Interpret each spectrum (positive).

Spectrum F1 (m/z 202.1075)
(202.107, 13%)(C9H16NO4+ precursor) (185.081, 18%)(C9H13O4+) (184.097, 42%)(C9H14NO3+) (179.991, 21%) (169.086, 10%) (167.070, 14%)(C9H11O3+) (166.086, 24%)(C9H12NO2+) (160.965, 9%) (156.975, 7%) (155.107, 24%) (149.060, 23%)(C9H9O2+) (143.070, 14%)(C7H11O3+) (139.075, 13%)(C8H11O2+) (138.091, 14%)(C8H12NO+) (138.055, 9%)(C7H8NO2+) (132.970, 16%) (127.076, 19%)(C7H11O2+) (125.096, 15%)(C8H13O+) (125.060, 16%)(C7H9O2+) (121.065, 18%)(C8H9O+) (113.096, 15%)(C7H13O+) (109.065, 58%)(C7H9O+) (107.050, 8%)(C7H7O+) (104.071, 18%)(C4H10NO2+) (101.024, 13%)(C4H5O3+) (99.045, 100%)(C5H7O2+) (98.060, 20%)(C5H8NO+) (97.065, 21%)(C6H9O+) (95.086, 11%)(C7H11+) (87.045, 8%)(C4H7O2+) (86.061, 77%)(C4H8NO+) (85.029, 12%)(C4H5O2+) (79.055, 9%)(C6H7+) (71.050, 17%)(C4H7O+) (60.045, 10%)(C2H6NO+) (55.019, 9%)(C3H3O+)
ID: Composition C9H16NO4+; not identified further. (p = 1.00). It comes off at 0.8 min.

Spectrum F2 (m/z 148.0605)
(148.060, 7%)(C5H10NO4+ precursor) (131.053, 2%) (130.967, 14%) (130.050, 27%)(C5H8NO3+) (130.008, 2%) (125.961, 4%) (107.951, 10%) (105.034, 4%) (102.055, 31%)(C4H8NO2+) (97.008, 3%) (89.940, 5%) (85.048, 4%) (84.045, 100%)(C4H6NO+) (56.050, 2%)(C3H6N+)
ID: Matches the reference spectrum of glutamic acid. Formula C5H9NO4, ion [M+H]+, structure NC(CCC(=O)O)C(=O)O. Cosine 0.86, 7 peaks. It comes off at 0.8 min.

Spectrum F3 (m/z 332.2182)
(268.891, 7%) (216.998, 6%) (213.160, 34%)(C11H21N2O2+) (211.109, 6%) (201.123, 10%) (194.112, 6%) (186.168, 10%) (185.165, 91%)(C10H21N2O+) (181.847, 6%) (174.865, 6%) (160.898, 6%) (136.062, 6%)(C4H10NO4+) (120.066, 9%)(C4H10NO3+) (95.865, 5%) (89.071, 6%)(C3H9N2O+) (86.097, 100%)(C5H12N+) (72.081, 53%)(C4H10N+) (61.918, 5%)
ID: Ion C15H30N3O5+, likely [M+H]+ of C15H29N3O5; structure open. (p = 0.96). It comes off at 0.9 min.
Structure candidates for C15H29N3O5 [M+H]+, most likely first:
Leu-Val-Thr, CC(C)CC(N)C(=O)NC(C(=O)NC(C(=O)O)C(C)O)C(C)C (0.09)
Ile-Val-Thr, CCC(C)C(N)C(=O)NC(C(=O)NC(C(=O)O)C(C)O)C(C)C (0.03)
other (0.88)

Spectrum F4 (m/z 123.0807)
(123.081, 100%)(C8H11O+ precursor) (118.035, 6%) (105.070, 9%)(C8H9+) (100.025, 38%) (97.065, 8%)(C6H9O+) (97.029, 8%) (97.008, 13%) (96.045, 17%) (95.086, 42%)(C7H11+) (95.061, 6%) (95.050, 13%)(C6H7O+) (94.039, 5%) (93.070, 9%)(C7H9+) (91.889, 6%) (90.020, 8%) (88.884, 6%) (88.026, 5%) (88.024, 35%) (83.061, 13%) (81.071, 18%)(C6H9+) (80.050, 17%) (79.055, 18%)(C6H7+) (79.019, 75%)(C5H3O+) (70.013, 25%) (67.055, 36%)(C5H7+) (60.082, 5%) (56.966, 9%) (55.935, 11%)
ID: Composition C8H11O+; not identified further. (p = 1.00). It comes off at 1.4 min.

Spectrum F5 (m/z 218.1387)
(213.107, 3%) (190.963, 5%) (184.105, 13%) (183.102, 100%)(C10H15O3+) (176.972, 6%) (172.952, 21%) (172.943, 5%) (165.091, 25%)(C10H13O2+) (156.110, 4%) (155.106, 15%)(C9H15O2+) (154.942, 9%) (137.096, 6%)(C9H13O+) (128.951, 5%) (127.075, 8%)(C7H11O2+) (125.060, 7%)(C7H9O2+) (123.081, 6%)(C8H11O+) (109.102, 3%) (99.045, 35%)(C5H7O2+) (95.086, 5%)(C7H11+) (93.071, 4%) (85.065, 4%) (82.092, 3%) (79.876, 3%) (72.955, 3%) (67.025, 2%)
ID: Ion C10H20NO4+, likely [M+NH4]+ of C10H16O4; structure open. (p = 0.99). It comes off at 1.6 min.
Structure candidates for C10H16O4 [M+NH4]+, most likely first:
6,9-dioxo-decanoic acid, CC(=O)CCC(=O)CCCCC(=O)O (0.29)
other (0.71)

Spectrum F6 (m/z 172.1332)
(172.133, 4%)(C9H18NO2+ precursor) (155.107, 20%)(C9H15O2+) (150.014, 11%) (149.961, 6%) (149.940, 8%) (148.977, 45%) (142.147, 9%) (137.096, 8%)(C9H13O+) (132.004, 4%) (131.930, 4%) (130.967, 42%) (128.143, 7%) (125.961, 10%) (122.019, 6%) (119.086, 7%)(C9H11+) (113.108, 4%) (113.060, 9%)(C6H9O2+) (111.081, 7%)(C7H11O+) (110.105, 13%) (109.102, 100%)(C8H13+) (107.951, 15%) (100.112, 33%) (99.081, 52%)(C6H11O+) (97.065, 5%)(C6H9O+) (95.086, 10%)(C7H11+) (89.940, 11%) (86.097, 5%) (83.086, 6%)(C6H11+) (81.070, 9%)(C6H9+) (74.061, 42%) (72.938, 4%) (72.081, 7%) (71.050, 5%)(C4H7O+) (67.055, 56%)(C5H7+) (58.066, 12%) (55.055, 4%)
ID: Composition C9H18NO2+; not identified further. (p = 0.99). It comes off at 2.2 min.

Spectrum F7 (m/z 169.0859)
(169.086, 25%)(C9H13O3+ precursor) (152.079, 2%) (151.075, 23%)(C9H11O2+) (146.030, 2%) (143.070, 5%) (133.065, 3%)(C9H9O+) (128.019, 2%) (127.075, 3%)(C7H11O2+) (125.107, 3%) (125.096, 2%) (125.060, 15%)(C7H9O2+) (124.112, 3%) (124.084, 9%) (123.081, 100%)(C8H11O+) (113.060, 4%) (111.044, 3%)(C6H7O2+) (109.065, 8%)(C7H9O+) (107.086, 4%)(C8H11+) (105.070, 13%)(C8H9+) (100.112, 3%) (97.065, 13%)(C6H9O+) (96.089, 5%) (95.086, 58%)(C7H11+) (93.070, 4%)(C7H9+) (81.070, 17%)(C6H9+) (79.055, 16%)(C6H7+) (67.055, 6%)(C5H7+) (55.019, 3%)(C3H3O+)
ID: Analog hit: Terrein | CCCC1CC(=O)C(=O)C1=O | [M+H]+ | delta +14.0157 | +CH2. That gives C9H12O3 ([M+H]+). Likely change: one more CH2 (methylated form or homolog). The formula is firmer than the structure. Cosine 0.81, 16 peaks. It comes off at 2.3 min.

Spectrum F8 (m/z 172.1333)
(172.133, 3%)(C9H18NO2+ precursor) (155.107, 17%)(C9H15O2+) (150.014, 2%) (148.977, 8%) (142.146, 4%) (137.096, 6%)(C9H13O+) (130.967, 8%) (119.086, 8%)(C9H11+) (111.081, 5%)(C7H11O+) (110.105, 11%) (109.102, 100%)(C8H13+) (107.951, 3%) (100.112, 9%) (95.086, 7%)(C7H11+) (93.070, 3%) (91.055, 2%) (89.940, 2%) (83.086, 5%)(C6H11+) (81.071, 5%)(C6H9+) (71.050, 3%) (68.058, 3%) (67.055, 56%)(C5H7+) (59.050, 3%) (55.055, 3%)
ID: Ion C9H18NO2+, likely [M+NH4]+ of C9H14O2; structure open. (p = 0.95). It comes off at 2.4 min.

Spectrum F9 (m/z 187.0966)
(187.096, 6%)(C9H15O4+ precursor) (170.117, 5%) (169.086, 6%)(C9H13O3+) (163.940, 2%) (153.091, 4%) (152.079, 2%) (151.075, 18%)(C9H11O2+) (141.091, 16%)(C8H13O2+) (135.080, 3%) (125.096, 5%)(C8H13O+) (124.084, 10%) (123.081, 100%)(C8H11O+) (107.086, 5%)(C8H11+) (105.070, 13%)(C8H9+) (96.089, 4%) (95.086, 42%)(C7H11+) (82.074, 2%) (81.070, 29%)(C6H9+) (79.055, 16%)(C6H7+) (67.055, 3%)
ID: Composition C9H15O4+; not identified further. (p = 1.00). It comes off at 2.4 min.

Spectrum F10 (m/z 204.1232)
(188.100, 9%) (187.096, 70%)(C9H15O4+) (170.089, 4%) (169.086, 35%)(C9H13O3+) (152.079, 3%) (151.075, 33%)(C9H11O2+) (142.094, 5%) (141.091, 41%)(C8H13O2+) (124.084, 9%) (123.081, 100%)(C8H11O+) (105.070, 9%)(C8H9+) (101.024, 3%) (95.086, 22%)(C7H11+) (81.070, 21%)(C6H9+) (79.055, 9%)(C6H7+)
ID: Composition C9H18NO4+; not identified further. (p = 1.00). It comes off at 2.4 min.

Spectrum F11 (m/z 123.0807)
(123.081, 43%)(C8H11O+ precursor) (118.035, 3%) (107.086, 4%) (107.061, 3%) (105.070, 7%)(C8H9+) (101.026, 2%) (100.025, 24%) (97.029, 6%) (96.089, 3%) (96.045, 6%) (95.086, 25%)(C7H11+) (95.050, 7%)(C6H7O+) (90.020, 4%) (88.024, 42%) (84.045, 4%) (83.061, 4%) (82.880, 2%) (82.014, 4%) (81.070, 15%)(C6H9+) (81.015, 5%) (80.016, 3%) (79.055, 24%)(C6H7+) (79.018, 100%)(C5H3O+) (70.013, 35%) (67.055, 14%)(C5H7+) (56.966, 31%) (55.055, 2%) (55.019, 2%)
ID: Ion C8H11O+, likely [M+H]+ of C8H10O; structure open. (p = 0.98). It comes off at 2.5 min.

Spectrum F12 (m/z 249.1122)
(249.112, 100%)(C14H17O4+ precursor) (233.117, 2%) (231.101, 6%)(C14H15O3+) (221.117, 4%)(C13H17O3+) (219.102, 3%)(C13H15O3+) (216.078, 2%)(C13H12O3+•) (215.128, 3%) (205.085, 1%) (204.078, 9%)(C12H12O3+•) (199.076, 3%)(C13H11O2+) (198.068, 2%) (190.094, 2%) (189.091, 10%)(C12H13O2+) (188.079, 2%) (187.075, 20%)(C12H11O2+) (175.076, 2%)(C11H11O2+) (173.096, 1%)(C12H13O+) (173.060, 2%)(C11H9O2+) (171.081, 5%)(C12H11O+) (170.073, 3%)(C12H10O+•) (161.096, 8%)(C11H13O+) (160.084, 3%) (159.102, 1%) (159.080, 23%)(C11H11O+) (157.065, 5%)(C11H9O+) (145.065, 2%)(C10H9O+) (144.057, 2%)(C10H8O+•) (143.086, 3%)(C11H11+) (141.070, 2%)(C11H9+) (133.065, 2%)(C9H9O+) (132.089, 2%) (131.086, 13%)(C10H11+) (129.070, 7%)(C10H9+) (128.062, 2%) (105.070, 2%)(C8H9+) (95.086, 3%)(C7H11+)
ID: Composition C14H17O4+; not identified further. (p = 1.00). It comes off at 2.6 min.

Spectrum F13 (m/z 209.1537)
(209.154, 32%)(C13H21O2+ precursor) (193.122, 14%)(C12H17O2+) (191.143, 13%)(C13H19O+) (173.133, 21%)(C13H17+) (167.143, 27%)(C11H19O+) (153.091, 56%)(C9H13O2+) (151.112, 74%)(C10H15O+) (149.132, 28%)(C11H17+) (149.096, 13%)(C10H13O+) (149.060, 25%) (135.081, 21%)(C9H11O+) (133.101, 56%)(C10H13+) (131.086, 16%)(C10H11+) (127.076, 11%)(C7H11O2+) (125.096, 25%)(C8H13O+) (124.084, 9%) (123.117, 10%)(C9H15+) (123.081, 100%)(C8H11O+) (121.101, 27%)(C9H13+) (119.086, 24%)(C9H11+) (111.081, 16%)(C7H11O+) (109.101, 22%)(C8H13+) (109.065, 25%)(C7H9O+) (107.086, 33%)(C8H11+) (105.070, 26%)(C8H9+) (99.081, 54%)(C6H11O+) (99.044, 43%)(C5H7O2+) (95.086, 17%)(C7H11+) (95.050, 12%)(C6H7O+) (93.070, 42%)(C7H9+) (85.065, 16%)(C5H9O+) (83.086, 12%)(C6H11+) (81.071, 27%)(C6H9+) (71.050, 40%)(C4H7O+) (69.034, 17%)(C4H5O+) (67.055, 10%)(C5H7+)
ID: Composition C13H21O2+; not identified further. (p = 1.00). It comes off at 2.7 min.

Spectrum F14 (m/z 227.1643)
(210.157, 9%) (209.154, 43%)(C13H21O2+) (191.143, 25%)(C13H19O+) (182.118, 17%) (173.133, 27%)(C13H17+) (167.143, 6%)(C11H19O+) (163.940, 7%) (153.091, 11%)(C9H13O2+) (152.115, 9%) (151.112, 63%)(C10H15O+) (149.133, 13%)(C11H17+) (149.096, 10%)(C10H13O+) (147.117, 7%)(C11H15+) (141.091, 10%)(C8H13O2+) (135.081, 18%) (133.101, 39%)(C10H13+) (127.112, 22%)(C8H15O+) (127.076, 10%)(C7H11O2+) (125.096, 13%)(C8H13O+) (124.084, 11%) (123.117, 7%)(C9H15+) (123.081, 100%)(C8H11O+) (121.101, 15%)(C9H13+) (119.086, 17%)(C9H11+) (111.081, 9%)(C7H11O+) (109.102, 44%)(C8H13+) (109.065, 11%)(C7H9O+) (107.086, 11%)(C8H11+) (105.070, 7%)(C8H9+) (99.081, 34%)(C6H11O+) (99.045, 25%)(C5H7O2+) (95.086, 11%)(C7H11+) (93.070, 17%)(C7H9+) (85.065, 15%)(C5H9O+) (81.071, 13%)(C6H9+) (71.050, 26%)(C4H7O+)
ID: Ion C13H23O3+, likely [M+H]+ of C13H22O3; structure open. (p = 0.89). It comes off at 2.7 min.
Structure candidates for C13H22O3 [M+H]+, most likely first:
6,6-dimethyl-2,5,10-undecanetrione, CC(=O)CCCC(C)(C)C(=O)CCC(C)=O (0.19)
other (0.81)

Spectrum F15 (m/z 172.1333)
(172.133, 2%)(C9H18NO2+ precursor) (155.107, 17%)(C9H15O2+) (148.977, 5%) (142.147, 4%) (137.096, 7%)(C9H13O+) (130.967, 4%) (119.086, 8%)(C9H11+) (111.081, 5%)(C7H11O+) (110.105, 10%) (109.102, 100%)(C8H13+) (100.113, 9%) (95.086, 8%)(C7H11+) (93.070, 2%) (91.055, 3%) (85.065, 3%) (83.086, 5%)(C6H11+) (81.071, 5%)(C6H9+) (71.050, 4%) (68.058, 3%) (67.055, 57%)(C5H7+) (59.050, 4%)(C3H7O+) (55.055, 3%)
ID: Ion C9H18NO2+, likely [M+NH4]+ of C9H14O2; structure open. (p = 0.95). It comes off at 2.7 min.

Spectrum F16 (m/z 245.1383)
(245.138, 60%)(C12H21O5+ precursor) (228.131, 10%) (227.128, 33%)(C12H19O4+) (211.133, 13%) (193.122, 7%) (191.107, 8%)(C12H15O2+) (189.112, 73%)(C9H17O4+) (183.138, 11%)(C11H19O2+) (183.102, 10%)(C10H15O3+) (171.102, 36%)(C9H15O3+) (169.086, 11%)(C9H13O3+) (153.091, 11%)(C9H13O2+) (143.107, 15%)(C8H15O2+) (135.081, 14%)(C9H11O+) (126.100, 12%) (125.096, 100%)(C8H13O+) (124.087, 59%) (123.081, 9%)(C8H11O+) (109.102, 18%)(C8H13+) (109.065, 10%)(C7H9O+) (107.086, 20%)(C8H11+) (101.060, 9%)(C5H9O2+) (99.045, 8%)(C5H7O2+) (97.102, 80%)(C7H13+) (95.086, 8%)(C7H11+) (93.070, 9%)(C7H9+) (86.097, 13%) (83.086, 21%)(C6H11+) (81.070, 20%)(C6H9+) (79.055, 11%)(C6H7+) (74.097, 10%) (69.071, 9%)(C5H9+) (69.034, 11%)(C4H5O+) (67.055, 13%)(C5H7+) (57.034, 11%)(C3H5O+) (55.055, 27%)(C4H7+)
ID: Level 4: C12H20O5 | [M+H]+. It comes off at 2.9 min.

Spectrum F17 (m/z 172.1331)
(172.133, 2%)(C9H18NO2+ precursor) (155.107, 16%)(C9H15O2+) (150.014, 7%) (148.977, 16%) (143.150, 4%) (142.146, 19%) (137.096, 7%)(C9H13O+) (132.004, 2%) (131.930, 2%) (130.967, 12%) (128.144, 6%) (125.961, 3%) (122.019, 3%) (119.086, 8%)(C9H11+) (113.108, 5%) (111.081, 5%)(C7H11O+) (110.105, 9%) (109.102, 100%)(C8H13+) (107.951, 4%) (101.116, 4%) (100.112, 38%) (95.086, 12%)(C7H11+) (93.070, 2%) (91.055, 3%) (89.940, 4%) (86.097, 5%) (85.065, 3%) (83.086, 7%)(C6H11+) (81.070, 5%)(C6H9+) (72.081, 4%) (71.050, 4%)(C4H7O+) (68.058, 3%) (67.055, 52%)(C5H7+) (59.050, 4%) (55.055, 2%)
ID: Composition C9H18NO2+; not identified further. (p = 1.00). It comes off at 2.9 min.

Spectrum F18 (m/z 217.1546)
(217.155, 100%)(C10H21N2O3+ precursor) (201.112, 14%) (199.144, 25%)(C10H19N2O2+) (183.102, 11%) (182.137, 13%) (181.134, 74%)(C10H17N2O+) (177.091, 25%) (176.972, 29%) (173.117, 26%)(C9H17O3+) (172.952, 32%) (172.943, 13%) (172.133, 31%)(C9H18NO2+) (165.091, 7%) (156.138, 63%)(C9H18NO+) (155.107, 31%)(C9H15O2+) (154.942, 15%) (141.009, 7%) (139.112, 45%)(C9H15O+) (138.128, 43%)(C9H16N+) (137.096, 10%)(C9H13O+) (130.123, 13%)(C7H16NO+) (128.951, 13%) (128.143, 33%)(C8H18N+) (109.102, 28%)(C8H13+) (97.065, 9%)(C6H9O+) (95.086, 13%)(C7H11+) (86.063, 6%) (85.029, 9%)(C4H5O2+) (81.070, 11%)(C6H9+) (74.876, 6%) (71.050, 10%)(C4H7O+) (65.039, 6%)(C5H5+) (61.040, 10%)
ID: Composition C10H21N2O3+; not identified further. (p = 0.93). It comes off at 2.9 min.

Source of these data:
Sample origin: Homo sapiens
Acquired on: Q Exactive
Study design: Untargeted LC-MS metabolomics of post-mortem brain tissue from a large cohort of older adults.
Material: brain tissue
Project: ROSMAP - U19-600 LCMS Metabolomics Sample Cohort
